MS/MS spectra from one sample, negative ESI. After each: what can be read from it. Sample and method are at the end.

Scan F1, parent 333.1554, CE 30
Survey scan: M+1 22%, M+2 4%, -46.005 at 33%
**dominant [> 30 %]** 59.0138 [C2H3O2-] / 87.0086 [C3H3O3-] / 113.0606 [C6H9O2-] / 333.1551 [precursor]
**intermediate [10–30 %]** 57.0345 [C3H5O-] / 61.9883 / 95.0501 [C6H7O-] / 97.0656 [C6H9O-] / 99.0450 [C5H7O2-] / 143.0710 [C7H11O3-] / 145.0501 [C6H9O4-] / 273.1341 [C13H21O6- loss of C2H4O2]
**minor [≤ 10 %]** 71.0139 [C3H3O2-] / 73.0293 [C3H5O2-] / 111.0453 [C6H7O2-] / 159.0666 [C7H11O4-] / 259.1194 [C12H19O6- loss of C3H6O2] / 299.1508
-> Composition C15H25O8-; not identified further. Estimated probability 0.93. Eluted at 1645 s.

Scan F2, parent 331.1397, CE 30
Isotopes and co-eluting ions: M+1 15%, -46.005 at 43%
**dominant [> 30 %]** 59.0138 [C2H3O2-]
**intermediate [10–30 %]** 271.1197
**minor [≤ 10 %]** 138.9778 / 232.8320
-> Composition C15H23O8-; not identified further. Estimated probability 0.95. Eluted at 1645 s.

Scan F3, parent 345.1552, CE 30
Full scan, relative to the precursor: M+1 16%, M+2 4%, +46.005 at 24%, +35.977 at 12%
**dominant [> 30 %]** 59.0139 [C2H3O2-] / 87.0088 [C3H3O3-] / 345.1550 [precursor]
**intermediate [10–30 %]** 84.9638 / 113.0614 [C6H9O2-] / 199.2055 / 215.0578
-> Composition C16H25O8-; not identified further. Estimated probability 0.97. Eluted at 1645 s.

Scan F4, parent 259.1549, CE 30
**dominant [> 30 %]** 57.0349 [C3H5O-] / 59.0138 [C2H3O2-] / 87.0090 [C3H3O3-] / 113.0612 [C6H9O2-] / 259.1522 [precursor]
**intermediate [10–30 %]** 143.0723 [C7H11O3-]
-> Composition C13H23O5-; not identified further. Estimated probability 0.99. Eluted at 1645 s.

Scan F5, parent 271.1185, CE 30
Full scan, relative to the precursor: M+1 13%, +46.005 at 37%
**dominant [> 30 %]** 59.0138 [C2H3O2-] / 87.0086 [C3H3O3-] / 183.1026 [C10H15O3- loss of C3H4O3] / 271.1195 [precursor]
**intermediate [10–30 %]** 57.0346 [C3H5O-] / 73.0294 [C3H5O2-] / 97.0656 [C6H9O-] / 111.0453 [C6H7O2-] / 173.0450 [C7H9O5- loss of C6H10O] / 211.9186 / 213.1493 / 227.1295 [C12H19O4- loss of CO2] / 229.9304 / 253.1088 [C13H17O5- loss of H2O]
**minor [≤ 10 %]** 99.0452 [C5H7O2-] / 113.0607 [C6H9O2-] / 139.0768 [C8H11O2-] / 253.1780
-> Composition C13H19O6-; not identified further. Estimated probability 0.98. Eluted at 1646 s.

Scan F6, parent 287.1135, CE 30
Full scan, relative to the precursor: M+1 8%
**dominant [> 30 %]** 59.0139 [C2H3O2-] / 287.1138 [precursor]
**intermediate [10–30 %]** 87.0087 [C3H3O3-] / 93.9648
-> Composition C13H19O7-; not identified further. Estimated probability 0.94. Eluted at 1646 s.

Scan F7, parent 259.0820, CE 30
**dominant [> 30 %]** 59.0138 [C2H3O2-] / 87.0090 [C3H3O3-] / 99.0448 [C5H7O2-] / 259.0855
-> Composition C11H15O7-; not identified further. Estimated probability 0.99. Eluted at 1646 s.

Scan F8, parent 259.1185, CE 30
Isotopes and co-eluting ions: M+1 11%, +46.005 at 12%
**dominant [> 30 %]** 57.0344 [C3H5O-] / 59.0139 [C2H3O2-] / 87.0087 [C3H3O3-] / 259.1194 [precursor]
**intermediate [10–30 %]** 128.0069 / 224.8631
-> Composition C12H19O6-; not identified further. Estimated probability 0.91. Eluted at 1647 s.
Ranked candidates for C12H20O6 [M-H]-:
8-[(2S,4S)-2,4-dihydroxy-3-oxooxolan-2-yl]octanoic acid, O=C(O)CCCCCCCC1(O)OCC(O)C1=O: 18%
2-heptan-3-yl-1,3-dioxolane-4,5-dicarboxylic acid, CCCCC(CC)C1OC(C(=O)O)C(C(=O)O)O1: 4%
OC(=C1CCCCC1)C(O)C1OC(O)C(O)C1O: 3%
something else: 75%

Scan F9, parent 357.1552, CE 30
**dominant [> 30 %]** 59.0140 [C2H3O2-] / 87.0086 [C3H3O3-]
**intermediate [10–30 %]** 264.3236
-> Composition C17H25O8-; not identified further. Estimated probability 0.97. Eluted at 1647 s.

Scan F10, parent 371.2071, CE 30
**dominant [> 30 %]** 59.0140 [C2H3O2-] / 115.9974 / 359.1571
**intermediate [10–30 %]** 338.1584
-> Composition C19H31O7-; not identified further. Estimated probability 0.91. Eluted at 1648 s.

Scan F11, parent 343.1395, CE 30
**dominant [> 30 %]** 59.0138 [C2H3O2-] / 139.0769 [C8H11O2-] / 185.1188 [C10H17O3-]
**intermediate [10–30 %]** 139.9102
-> Composition C16H23O8-; not identified further. Estimated probability 0.97. Eluted at 1649 s.

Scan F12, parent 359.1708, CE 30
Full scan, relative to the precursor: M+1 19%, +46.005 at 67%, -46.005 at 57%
**dominant [> 30 %]** 59.0138 [C2H3O2-]
**intermediate [10–30 %]** 87.0087 [C3H3O3-] / 217.0031
**minor [≤ 10 %]** 57.0345 [C3H5O-] / 61.9884 / 73.0295 [C3H5O2-] / 87.0450 [C4H7O2-] / 97.0657 [C6H9O-] / 99.0450 [C5H7O2-] / 111.0452 / 113.0608 [C6H9O2-] / 127.0403 / 129.0559 / 143.0716 / 201.0261 / 276.9373 / 299.1497 [C15H23O6- loss of C2H4O2] / 359.1676 [precursor]
-> Composition C17H27O8-; not identified further. Estimated probability 0.98. Eluted at 1650 s.

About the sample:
Species: Caenorhabditis elegans
Instrument: Thermo Orbitrap ID-X Tribrid
Preparation in this study: ~5,000 day 1 adult worms, Folch extraction with LipidSplash standards; reversed phase C18 UHPLC (Accucore), Orbitrap ID-X, positive and negative ESI, data-dependent MS2.
Sample metadata: genotype: wild type; medium: NGM plates with OP50, 51 mM NaCl; material: whole worms (day 1 adults); method: negative mode lipidomics, C18; time: day 1 adult
Data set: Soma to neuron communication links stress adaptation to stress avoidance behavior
